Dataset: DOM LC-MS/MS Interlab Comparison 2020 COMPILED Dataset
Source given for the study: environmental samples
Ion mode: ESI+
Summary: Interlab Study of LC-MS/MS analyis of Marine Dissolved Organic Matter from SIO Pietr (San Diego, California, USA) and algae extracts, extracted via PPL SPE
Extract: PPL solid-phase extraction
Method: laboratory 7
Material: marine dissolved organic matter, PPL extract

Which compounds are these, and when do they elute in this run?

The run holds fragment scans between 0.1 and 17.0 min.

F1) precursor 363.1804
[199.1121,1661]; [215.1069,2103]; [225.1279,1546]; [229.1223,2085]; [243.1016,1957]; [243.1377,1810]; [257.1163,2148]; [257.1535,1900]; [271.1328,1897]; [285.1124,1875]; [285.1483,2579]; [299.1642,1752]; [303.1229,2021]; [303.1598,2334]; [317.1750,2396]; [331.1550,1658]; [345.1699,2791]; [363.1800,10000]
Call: Ion C20H27O6+, likely [M+H]+ of C20H26O6; structure open. Retention time: 7.1 min.
Fragment ions: 199.1121 C14H15O+ (C6H12O5 lost); 215.1069 C14H15O2+ (C6H12O4 lost); 225.1279 C16H17O+ (C4H10O5 lost); 229.1223 C15H17O2+ (C5H10O4 lost); 243.1016 C15H15O3+ (C5H12O3 lost); 285.1124 C17H17O4+ (C3H10O2 lost); 303.1229 C17H19O5+ (C3H8O lost); 303.1598 C18H23O4+ (C2H4O2 lost); 317.1750 C19H25O4+ (CH2O2 lost); 331.1550 C19H23O5+ (CH4O lost); 345.1699 C20H25O5+ (H2O lost); 363.1800 C20H27O6+ precursor

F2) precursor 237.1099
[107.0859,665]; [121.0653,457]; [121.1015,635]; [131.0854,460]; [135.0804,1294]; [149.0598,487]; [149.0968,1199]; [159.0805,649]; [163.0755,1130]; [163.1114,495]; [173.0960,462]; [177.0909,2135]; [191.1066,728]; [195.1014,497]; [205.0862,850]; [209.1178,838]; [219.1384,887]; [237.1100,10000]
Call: Ion C11H18NaO4+, likely [M+Na]+ of C11H18O4; structure open. Another ion of the same compound would help confirm this. Retention time: 6.8 min.
Fragment ions: 107.0859 C8H11+ (C3H7NaO4 lost); 121.0653 C8H9O+ (C3H9NaO3 lost); 121.1015 C9H13+ (C2H5NaO4 lost); 131.0854 C10H11+ (CH7NaO4 lost); 135.0804 C9H11O+ (C2H7NaO3 lost); 149.0598 C9H9O2+ (C2H9NaO2 lost); 149.0968 C10H13O+ (CH5NaO3 lost); 159.0805 C11H11O+ (H7NaO3 lost); 163.0755 C10H11O2+ (CH7NaO2 lost); 163.1114 C11H15O+ (H3NaO3 lost); 177.0909 C11H13O2+ (H5NaO2 lost); 195.1014 C11H15O3+ (H3NaO lost); 237.1100 C11H18NaO4+ precursor

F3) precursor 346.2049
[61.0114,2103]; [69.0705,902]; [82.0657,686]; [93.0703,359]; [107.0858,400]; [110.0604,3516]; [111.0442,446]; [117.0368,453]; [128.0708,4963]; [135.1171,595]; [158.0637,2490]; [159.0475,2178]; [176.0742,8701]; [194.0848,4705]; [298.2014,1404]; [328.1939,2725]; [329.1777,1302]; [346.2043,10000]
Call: Ion formula probably C17H32NO4S+. Retention time: 7.4 min.
Fragment ions: 61.0114 C2H5S+; 69.0705 C5H9+; 82.0657 C5H8N+; 93.0703 C7H9+; 107.0858 C8H11+; 110.0604 C6H8NO+; 111.0442 C6H7O2+; 117.0368 C5H9OS+; 128.0708 C6H10NO2+; 135.1171 C10H15+; 158.0637 C7H12NOS+ (C10H20O3 lost); 159.0475 C7H11O2S+ (C10H21NO2 lost); 176.0742 C7H14NO2S+ (C10H18O2 lost); 194.0848 C7H16NO3S+ (C10H16O lost); 298.2014 C16H28NO4+ (CH4S lost); 346.2043 C17H32NO4S+ precursor

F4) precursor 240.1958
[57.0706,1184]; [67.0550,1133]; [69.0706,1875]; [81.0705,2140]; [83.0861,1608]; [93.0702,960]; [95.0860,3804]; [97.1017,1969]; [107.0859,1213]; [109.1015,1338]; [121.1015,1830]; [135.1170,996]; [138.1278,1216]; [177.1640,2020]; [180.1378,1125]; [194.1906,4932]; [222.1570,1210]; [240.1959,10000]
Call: Composition C14H26NO2+; not identified further. Retention time: 8.0 min.
Possible structures (probability): 0.11 14-amino-14-oxotetradecanoic acid, NC(=O)CCCCCCCCCCCCC(=O)O as [M+H-H2O]+ (in silico); 0.09 azacyclopentadecane-2,15-dione, O=C1CCCCCCCCCCCCC(=O)N1 as [M+H]+; 0.05 13-cyanotridecanoic acid, N#CCCCCCCCCCCCCC(=O)O as [M+H]+; 0.75 none of these
Fragment ions: 57.0706 C4H9+ (C10H17NO2 lost); 67.0550 C5H7+ (C9H19NO2 lost); 69.0706 C5H9+ (C9H17NO2 lost); 81.0705 C6H9+ (C8H17NO2 lost); 83.0861 C6H11+ (C8H15NO2 lost); 93.0702 C7H9+ (C7H17NO2 lost); 95.0860 C7H11+ (C7H15NO2 lost); 97.1017 C7H13+ (C7H13NO2 lost); 107.0859 C8H11+ (C6H15NO2 lost); 109.1015 C8H13+ (C6H13NO2 lost); 121.1015 C9H13+ (C5H13NO2 lost); 135.1170 C10H15+ (C4H11NO2 lost); 138.1278 C9H16N+ (C5H10O2 lost); 177.1640 C13H21+ (CH5NO2 lost); 194.1906 C13H24N+ (CH2O2 lost); 240.1959 C14H26NO2+ precursor

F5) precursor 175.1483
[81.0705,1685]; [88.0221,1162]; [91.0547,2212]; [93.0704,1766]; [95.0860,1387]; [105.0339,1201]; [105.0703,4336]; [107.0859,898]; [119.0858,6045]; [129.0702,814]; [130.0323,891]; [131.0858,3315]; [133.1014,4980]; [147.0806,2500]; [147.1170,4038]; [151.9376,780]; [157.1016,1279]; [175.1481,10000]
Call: Composition C13H19+; not identified further. May be an in-source fragment. Retention time: 8.2 min.
Fragment ions: 81.0705 C6H9+ (C7H10 lost); 91.0547 C7H7+ (C6H12 lost); 93.0704 C7H9+ (C6H10 lost); 95.0860 C7H11+ (C6H8 lost); 105.0703 C8H9+ (C5H10 lost); 107.0859 C8H11+ (C5H8 lost); 119.0858 C9H11+ (C4H8 lost); 131.0858 C10H11+ (C3H8 lost); 133.1014 C10H13+ (C3H6 lost); 147.1170 C11H15+ (C2H4 lost); 175.1481 C13H19+ precursor

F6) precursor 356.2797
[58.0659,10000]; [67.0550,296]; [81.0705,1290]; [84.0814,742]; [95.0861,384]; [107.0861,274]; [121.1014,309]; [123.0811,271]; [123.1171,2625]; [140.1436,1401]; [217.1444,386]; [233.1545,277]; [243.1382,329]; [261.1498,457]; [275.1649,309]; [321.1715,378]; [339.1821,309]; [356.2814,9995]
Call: Ion C20H38NO4+, likely [M+H]+ of C20H37NO4; structure open. Retention time: 7.6 min.
Possible structures for C20H37NO4 [M+H]+ (probability): 0.11 COC(=O)CCCCCCCCC(=O)OC1CC(C)(C)NC(C)(C)C1 (in silico); 0.03 CCC(C)(CC(C)(C)C(=O)OC)C(=O)OC1CC(C)(C)NC(C)(C)C1; 0.86 none of these
Fragment ions: 58.0659 C3H8N+; 81.0705 C6H9+; 84.0814 C5H10N+; 123.1171 C9H15+; 140.1436 C9H18N+; 356.2814 C20H38NO4+ precursor

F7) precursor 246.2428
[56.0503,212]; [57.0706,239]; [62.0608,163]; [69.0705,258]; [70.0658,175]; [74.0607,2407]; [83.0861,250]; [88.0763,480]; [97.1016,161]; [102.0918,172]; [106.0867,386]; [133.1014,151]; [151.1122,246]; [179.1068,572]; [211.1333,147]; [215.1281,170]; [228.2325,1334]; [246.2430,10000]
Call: Ion C14H32NO2+, likely [M+H]+ of C14H31NO2; structure open. Class: Organonitrogen compounds. Retention time: 7.4 min.
Possible structures for C14H31NO2 [M+H]+ (probability): 0.34 2-(2-hydroxyethylamino)dodecan-1-ol, CCCCCCCCCCC(CO)NCCO; 0.09 1-(2-hydroxyethylamino)dodecan-2-ol, CCCCCCCCCCC(O)CNCCO; 0.57 none of these
Fragment ions: 56.0503 C3H6N+ (C11H26O2 lost); 57.0706 C4H9+ (C10H23NO2 lost); 62.0608 C2H8NO+ (C12H24O lost); 69.0705 C5H9+ (C9H23NO2 lost); 70.0658 C4H8N+ (C10H24O2 lost); 74.0607 C3H8NO+ (C11H24O lost); 83.0861 C6H11+ (C8H21NO2 lost); 88.0763 C4H10NO+ (C10H22O lost); 97.1016 C7H13+ (C7H19NO2 lost); 102.0918 C5H12NO+ (C9H20O lost); 106.0867 C4H12NO2+ (C10H20 lost); 228.2325 C14H30NO+ (H2O lost); 246.2430 C14H32NO2+ precursor

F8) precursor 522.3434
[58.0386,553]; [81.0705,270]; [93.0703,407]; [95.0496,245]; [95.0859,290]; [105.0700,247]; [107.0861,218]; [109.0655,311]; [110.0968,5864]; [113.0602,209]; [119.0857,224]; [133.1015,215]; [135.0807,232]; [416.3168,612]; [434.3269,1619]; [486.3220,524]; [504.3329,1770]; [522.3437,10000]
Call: Composition C29H48NO7+; not identified further. Retention time: 6.9 min.
Fragment ions: 81.0705 C6H9+; 93.0703 C7H9+; 95.0496 C6H7O+; 95.0859 C7H11+; 105.0700 C8H9+; 109.0655 C7H9O+; 110.0968 C7H12N+; 416.3168 C26H42NO3+ (C3H6O4 lost); 434.3269 C26H44NO4+ (C3H4O3 lost); 486.3220 C29H44NO5+ (2 H2O lost); 504.3329 C29H46NO6+ (H2O lost); 522.3437 C29H48NO7+ precursor

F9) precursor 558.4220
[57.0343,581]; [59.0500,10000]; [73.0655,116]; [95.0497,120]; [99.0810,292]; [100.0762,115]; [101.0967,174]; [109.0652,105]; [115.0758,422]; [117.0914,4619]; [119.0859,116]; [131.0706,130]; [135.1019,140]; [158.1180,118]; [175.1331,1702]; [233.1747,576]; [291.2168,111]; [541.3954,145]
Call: [M+NH4]+ of C27H56O10: PPG (9), CC(O)COC(C)COC(C)COC(C)COC(C)COC(C)COC(C)COC(C)COC(C)CO. Retention time: 8.3 min.
Possible structures for C27H56O10 [M+NH4]+ (probability): 0.97 PPG (9), CC(O)COC(C)COC(C)COC(C)COC(C)COC(C)COC(C)COC(C)COC(C)CO; 0.03 none of these
Fragment ions: 57.0343 C3H5O+; 59.0500 C3H7O+; 115.0758 C6H11O2+; 117.0914 C6H13O2+; 175.1331 C9H19O3+; 233.1747 C12H25O4+

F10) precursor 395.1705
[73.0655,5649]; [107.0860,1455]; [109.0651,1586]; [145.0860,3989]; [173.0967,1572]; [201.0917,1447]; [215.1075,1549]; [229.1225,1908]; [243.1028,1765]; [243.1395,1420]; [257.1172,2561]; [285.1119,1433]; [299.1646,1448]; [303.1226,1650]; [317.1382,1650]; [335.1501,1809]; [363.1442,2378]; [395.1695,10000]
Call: Ion C20H27O8+, likely [M+H]+ of C20H26O8; structure open. Retention time: 7.6 min.
Fragment ions: 73.0655 C4H9O+; 107.0860 C8H11+; 109.0651 C7H9O+; 145.0860 C7H13O3+; 173.0967 C12H13O+; 201.0917 C13H13O2+ (C7H14O6 lost); 215.1075 C14H15O2+ (C6H12O6 lost); 229.1225 C15H17O2+ (C5H10O6 lost); 243.1028 C15H15O3+ (C5H12O5 lost); 243.1395 C16H19O2+ (C4H8O6 lost); 257.1172 C16H17O3+ (C4H10O5 lost); 299.1646 C19H23O3+ (CH4O5 lost); 335.1501 C18H23O6+ (C2H4O2 lost); 363.1442 C19H23O7+ (CH4O lost); 395.1695 C20H27O8+ precursor

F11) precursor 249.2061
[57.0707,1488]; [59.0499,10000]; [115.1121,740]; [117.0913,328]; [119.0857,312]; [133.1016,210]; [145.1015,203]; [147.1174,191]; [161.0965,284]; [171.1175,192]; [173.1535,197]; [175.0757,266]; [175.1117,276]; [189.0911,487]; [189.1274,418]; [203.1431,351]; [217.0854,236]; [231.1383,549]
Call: Ion C13H29O4+, likely [M+H]+ of C13H28O4; structure open. Retention time: 7.9 min.
Fragment ions: 57.0707 C4H9+ (C9H20O4 lost); 59.0499 C3H7O+ (C10H22O3 lost); 115.1121 C7H15O+ (C6H14O3 lost)

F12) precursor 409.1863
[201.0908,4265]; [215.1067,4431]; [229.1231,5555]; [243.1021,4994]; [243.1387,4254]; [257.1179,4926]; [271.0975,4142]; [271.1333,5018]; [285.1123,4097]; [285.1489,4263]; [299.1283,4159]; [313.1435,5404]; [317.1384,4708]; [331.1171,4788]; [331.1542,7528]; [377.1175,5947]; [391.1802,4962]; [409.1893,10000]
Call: Ion C21H29O8+, likely [M+H]+ of C21H28O8; structure open. Retention time: 6.9 min.
Fragment ions: 201.0908 C13H13O2+; 215.1067 C14H15O2+ (C7H14O6 lost); 229.1231 C15H17O2+ (C6H12O6 lost); 243.1021 C15H15O3+ (C6H14O5 lost); 243.1387 C16H19O2+ (C5H10O6 lost); 257.1179 C16H17O3+ (C5H12O5 lost); 271.1333 C17H19O3+ (C4H10O5 lost); 285.1489 C18H21O3+ (C3H8O5 lost); 299.1283 C18H19O4+ (C3H10O4 lost); 331.1542 C19H23O5+ (C2H6O3 lost); 409.1893 C21H29O8+ precursor

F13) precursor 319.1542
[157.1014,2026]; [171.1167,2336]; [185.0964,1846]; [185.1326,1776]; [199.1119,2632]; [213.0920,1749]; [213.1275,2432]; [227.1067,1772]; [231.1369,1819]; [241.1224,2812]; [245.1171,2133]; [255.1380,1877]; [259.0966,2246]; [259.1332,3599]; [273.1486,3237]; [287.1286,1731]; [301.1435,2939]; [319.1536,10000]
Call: Composition C18H23O5+; not identified further. Retention time: 7.2 min.
Fragment ions: 157.1014 C12H13+ (C6H10O5 lost); 171.1167 C13H15+ (C5H8O5 lost); 185.0964 C13H13O+ (C5H10O4 lost); 185.1326 C14H17+ (C4H6O5 lost); 199.1119 C14H15O+ (C4H8O4 lost); 213.0920 C14H13O2+ (C4H10O3 lost); 213.1275 C15H17O+ (C3H6O4 lost); 227.1067 C15H15O2+ (C3H8O3 lost); 241.1224 C16H17O2+ (C2H6O3 lost); 255.1380 C17H19O2+ (CH2O2 + H2O lost); 259.0966 C15H15O4+ (C3H8O lost); 259.1332 C16H19O3+ (C2H4O2 lost); 273.1486 C17H21O3+ (CH2O2 lost); 287.1286 C17H19O4+ (CH4O lost); 301.1435 C18H21O4+ (H2O lost); 319.1536 C18H23O5+ precursor

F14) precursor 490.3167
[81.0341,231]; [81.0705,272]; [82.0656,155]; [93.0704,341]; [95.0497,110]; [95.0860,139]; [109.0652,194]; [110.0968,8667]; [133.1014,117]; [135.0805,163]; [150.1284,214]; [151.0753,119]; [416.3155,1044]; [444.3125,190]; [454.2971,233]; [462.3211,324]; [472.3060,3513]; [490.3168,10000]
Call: Composition C28H44NO6+; not identified further. Retention time: 7.0 min.
Possible structures for C28H43NO6 [M+H]+ (probability): 0.14 Borrelidin, CC1CC(C)CC(C)C(O)C(C#N)=CC=CCC(C2CCCC2C(=O)O)OC(=O)CC(O)C(C)C1; 0.86 none of these
Fragment ions: 110.0968 C7H12N+; 490.3168 C28H44NO6+ precursor

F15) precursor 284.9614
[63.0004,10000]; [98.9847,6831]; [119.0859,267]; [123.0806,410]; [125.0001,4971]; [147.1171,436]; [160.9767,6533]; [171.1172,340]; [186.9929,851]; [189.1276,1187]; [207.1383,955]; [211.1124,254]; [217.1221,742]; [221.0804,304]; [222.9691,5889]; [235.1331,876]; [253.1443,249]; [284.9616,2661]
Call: Neutral formula C6H12Cl3O4P ([M+H]+); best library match Tris(2-chloroethyl) phosphate, SMILES O=P(OCCCl)(OCCCl)OCCCl. A positional isomer or stereoisomer could give the same spectrum. Retention time: 7.3 min.

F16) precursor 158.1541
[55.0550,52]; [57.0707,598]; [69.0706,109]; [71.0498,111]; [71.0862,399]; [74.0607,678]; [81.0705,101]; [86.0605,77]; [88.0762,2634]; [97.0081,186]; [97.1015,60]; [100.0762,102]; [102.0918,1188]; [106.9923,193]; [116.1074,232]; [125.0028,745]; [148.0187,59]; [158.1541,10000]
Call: Ion C9H20NO+, likely [M+H]+ of C9H19NO; structure open. Retention time: 7.9 min.
Possible structures for C9H19NO [M+H]+ (probability): 0.32 Nonanamide, CCCCCCCCC(N)=O; 0.68 none of these
Fragment ions: 57.0707 C4H9+ (C5H11NO lost); 69.0706 C5H9+ (C4H11NO lost); 71.0498 C4H7O+ (C5H13N lost); 71.0862 C5H11+ (C4H9NO lost); 74.0607 C3H8NO+ (C6H12 lost); 88.0762 C4H10NO+ (C5H10 lost); 102.0918 C5H12NO+ (C4H8 lost); 116.1074 C6H14NO+ (C3H6 lost); 158.1541 C9H20NO+ precursor

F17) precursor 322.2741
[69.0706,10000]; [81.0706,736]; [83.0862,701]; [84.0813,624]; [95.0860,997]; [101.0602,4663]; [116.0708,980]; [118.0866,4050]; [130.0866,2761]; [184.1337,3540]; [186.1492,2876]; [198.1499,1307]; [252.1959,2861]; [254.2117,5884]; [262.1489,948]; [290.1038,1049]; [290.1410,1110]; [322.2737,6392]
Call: Composition C20H36NO2+; not identified further. Retention time: 8.0 min.
Fragment ions: 69.0706 C5H9+; 81.0706 C6H9+; 83.0862 C6H11+; 84.0813 C5H10N+; 95.0860 C7H11+; 101.0602 C5H9O2+; 116.0708 C5H10NO2+; 118.0866 C5H12NO2+; 130.0866 C6H12NO2+ (C14H24 lost); 184.1337 C10H18NO2+ (C10H18 lost); 186.1492 C10H20NO2+ (C10H16 lost); 198.1499 C11H20NO2+ (C9H16 lost); 252.1959 C15H26NO2+ (C5H10 lost); 254.2117 C15H28NO2+ (C5H8 lost); 322.2737 C20H36NO2+ precursor

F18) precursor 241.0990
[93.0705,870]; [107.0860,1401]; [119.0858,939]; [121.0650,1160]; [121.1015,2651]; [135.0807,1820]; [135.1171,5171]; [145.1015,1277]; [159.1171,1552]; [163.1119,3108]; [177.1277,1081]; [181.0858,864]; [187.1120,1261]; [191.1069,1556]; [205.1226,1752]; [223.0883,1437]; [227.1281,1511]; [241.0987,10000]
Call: Composition C13H18ClO2+; not identified further. Retention time: 8.0 min.
Fragment ions: 93.0705 C7H9+ (C6H9ClO2 lost); 107.0860 C8H11+ (C5H7ClO2 lost); 119.0858 C9H11+ (C4H7ClO2 lost); 121.0650 C8H9O+ (C5H9ClO lost); 121.1015 C9H13+ (C4H5ClO2 lost); 135.0807 C9H11O+ (C4H7ClO lost); 135.1171 C10H15+ (C3H3ClO2 lost); 145.1015 C11H13+ (C2H5ClO2 lost); 159.1171 C12H15+ (CH3ClO2 lost); 163.1119 C11H15O+ (C2H3ClO lost); 177.1277 C12H17O+ (CHClO lost); 187.1120 C13H15O+ (H3ClO lost); 191.1069 C12H15O2+ (CH3Cl lost); 205.1226 C13H17O2+ (HCl lost); 223.0883 C13H16ClO+ (H2O lost); 241.0987 C13H18ClO2+ precursor

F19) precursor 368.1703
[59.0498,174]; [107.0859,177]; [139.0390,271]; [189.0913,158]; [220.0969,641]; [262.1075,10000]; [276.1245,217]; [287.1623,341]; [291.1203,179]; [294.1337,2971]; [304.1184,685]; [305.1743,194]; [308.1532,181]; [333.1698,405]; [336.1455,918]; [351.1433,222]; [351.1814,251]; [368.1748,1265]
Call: Composition C18H26NO7+; not identified further. Retention time: 7.0 min.
Fragment ions: 220.0969 C12H14NO3+ (C6H12O4 lost); 262.1075 C14H16NO4+ (C4H10O3 lost); 294.1337 C15H20NO5+ (C3H6O2 lost); 304.1184 C16H18NO5+ (C2H8O2 lost); 336.1455 C17H22NO6+ (CH4O lost); 368.1748 C18H26NO7+ precursor

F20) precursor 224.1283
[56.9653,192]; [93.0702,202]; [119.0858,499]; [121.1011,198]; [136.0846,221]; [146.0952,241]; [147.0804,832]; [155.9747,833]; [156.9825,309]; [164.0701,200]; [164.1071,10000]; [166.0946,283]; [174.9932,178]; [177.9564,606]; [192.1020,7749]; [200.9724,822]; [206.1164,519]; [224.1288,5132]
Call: Composition C12H18NO3+; not identified further. Retention time: 7.1 min.
Fragment ions: 119.0858 C9H11+ (C3H7NO3 lost); 147.0804 C10H11O+ (C2H7NO2 lost); 164.1071 C10H14NO+ (C2H4O2 lost); 192.1020 C11H14NO2+ (CH4O lost); 224.1288 C12H18NO3+ precursor

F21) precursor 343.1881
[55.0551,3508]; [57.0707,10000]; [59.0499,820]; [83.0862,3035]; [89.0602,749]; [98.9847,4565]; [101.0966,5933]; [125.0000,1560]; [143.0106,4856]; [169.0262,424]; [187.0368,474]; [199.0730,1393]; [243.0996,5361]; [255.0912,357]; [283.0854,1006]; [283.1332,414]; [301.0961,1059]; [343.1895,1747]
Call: Ion C14H32O7P+, likely [M+H]+ of C14H31O7P; structure open. Retention time: 8.0 min.
Possible structures for C14H31O7P [M+H]+ (probability): 0.30 bis(2-butoxyethyl) 2-hydroxyethyl phosphate, CCCCOCCOP(=O)(OCCO)OCCOCCCC; 0.11 CCCCOCCOCCOP(=O)(O)OCCOCCCC (in silico); 0.59 none of these
Fragment ions: 55.0551 C4H7+; 57.0707 C4H9+; 59.0499 C3H7O+; 83.0862 C6H11+; 89.0602 C4H9O2+; 98.9847 H4O4P+; 101.0966 C6H13O+; 125.0000 C2H6O4P+; 143.0106 C2H8O5P+; 169.0262 C4H10O5P+ (C10H22O2 lost); 187.0368 C4H12O6P+ (C10H20O lost); 199.0730 C6H16O5P+ (C8H16O2 lost); 243.0996 C8H20O6P+ (C6H12O lost); 343.1895 C14H32O7P+ precursor

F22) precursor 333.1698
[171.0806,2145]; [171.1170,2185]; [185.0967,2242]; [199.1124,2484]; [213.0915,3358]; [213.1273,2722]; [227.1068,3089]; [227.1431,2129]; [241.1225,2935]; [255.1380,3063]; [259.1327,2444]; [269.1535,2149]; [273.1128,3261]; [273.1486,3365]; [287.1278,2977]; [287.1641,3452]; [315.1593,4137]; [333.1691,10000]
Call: Composition C19H25O5+; not identified further. Retention time: 7.2 min.
Fragment ions: 171.0806 C12H11O+ (C7H14O4 lost); 171.1170 C13H15+ (C6H10O5 lost); 185.0967 C13H13O+ (C6H12O4 lost); 199.1124 C14H15O+ (C5H10O4 lost); 213.0915 C14H13O2+ (C5H12O3 lost); 213.1273 C15H17O+ (C4H8O4 lost); 227.1068 C15H15O2+ (C4H10O3 lost); 227.1431 C16H19O+ (C3H6O4 lost); 241.1225 C16H17O2+ (C3H8O3 lost); 255.1380 C17H19O2+ (C2H6O3 lost); 273.1128 C16H17O4+ (C3H8O lost); 273.1486 C17H21O3+ (C2H4O2 lost); 287.1278 C17H19O4+ (C2H6O lost); 315.1593 C19H23O4+ (H2O lost); 333.1691 C19H25O5+ precursor

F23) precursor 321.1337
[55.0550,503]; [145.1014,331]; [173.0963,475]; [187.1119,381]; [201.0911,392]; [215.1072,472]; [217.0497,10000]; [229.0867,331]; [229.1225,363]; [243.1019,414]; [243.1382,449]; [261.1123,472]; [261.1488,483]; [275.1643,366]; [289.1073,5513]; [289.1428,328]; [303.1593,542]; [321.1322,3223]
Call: Ion C17H21O6+, likely [M+H]+ of C17H20O6; structure open. Retention time: 7.5 min.
Fragment ions: 55.0550 C4H7+; 173.0963 C12H13O+ (C5H8O5 lost); 215.1072 C14H15O2+ (C3H6O4 lost); 217.0497 C12H9O4+ (C5H12O2 lost); 243.1019 C15H15O3+ (C2H6O3 lost); 243.1382 C16H19O2+ (CH2O4 lost); 261.1123 C15H17O4+ (C2H4O2 lost); 289.1073 C16H17O5+ (CH4O lost); 321.1322 C17H21O6+ precursor

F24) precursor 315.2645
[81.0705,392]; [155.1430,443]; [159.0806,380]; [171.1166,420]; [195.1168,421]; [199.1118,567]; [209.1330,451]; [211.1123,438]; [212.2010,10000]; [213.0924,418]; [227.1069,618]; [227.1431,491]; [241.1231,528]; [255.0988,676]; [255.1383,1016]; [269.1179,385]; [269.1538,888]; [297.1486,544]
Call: Ion C17H35N2O3+, likely [M+H]+ of C17H34N2O3; structure open. Retention time: 7.1 min.
Possible structures (probability): 0.29 2-[3-(decanoylamino)propyl-dimethylazaniumyl]acetate, CCCCCCCCCC(=O)NCCC[N+](C)(C)CC(=O)[O-] as [M+H]+; 0.10 carboxymethyl-[3-(decanoylamino)propyl]-dimethylazanium, CCCCCCCCCC(=O)NCCC[N+](C)(C)CC(=O)O as [M]+; 0.61 none of these
Fragment ions: 155.1430 C10H19O+ (C7H16N2O2 lost); 171.1166 C13H15+ (C4H20N2O3 lost); 212.2010 C13H26NO+ (C4H9NO2 lost)

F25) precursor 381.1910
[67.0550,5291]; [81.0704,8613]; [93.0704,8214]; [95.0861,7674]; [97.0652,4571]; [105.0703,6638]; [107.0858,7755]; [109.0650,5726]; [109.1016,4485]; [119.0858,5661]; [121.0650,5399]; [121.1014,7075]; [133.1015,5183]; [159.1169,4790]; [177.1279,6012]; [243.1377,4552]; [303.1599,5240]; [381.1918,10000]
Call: Ion C20H29O7+, likely [M+H]+ of C20H28O7; structure open. Retention time: 8.1 min.
Fragment ions: 67.0550 C5H7+; 81.0704 C6H9+; 93.0704 C7H9+; 95.0861 C7H11+; 97.0652 C6H9O+; 105.0703 C8H9+; 107.0858 C8H11+; 109.0650 C7H9O+; 109.1016 C8H13+; 119.0858 C9H11+; 121.0650 C8H9O+; 121.1014 C9H13+; 133.1015 C10H13+; 159.1169 C12H15+; 177.1279 C12H17O+; 303.1599 C18H23O4+ (C2H6O3 lost); 381.1918 C20H29O7+ precursor
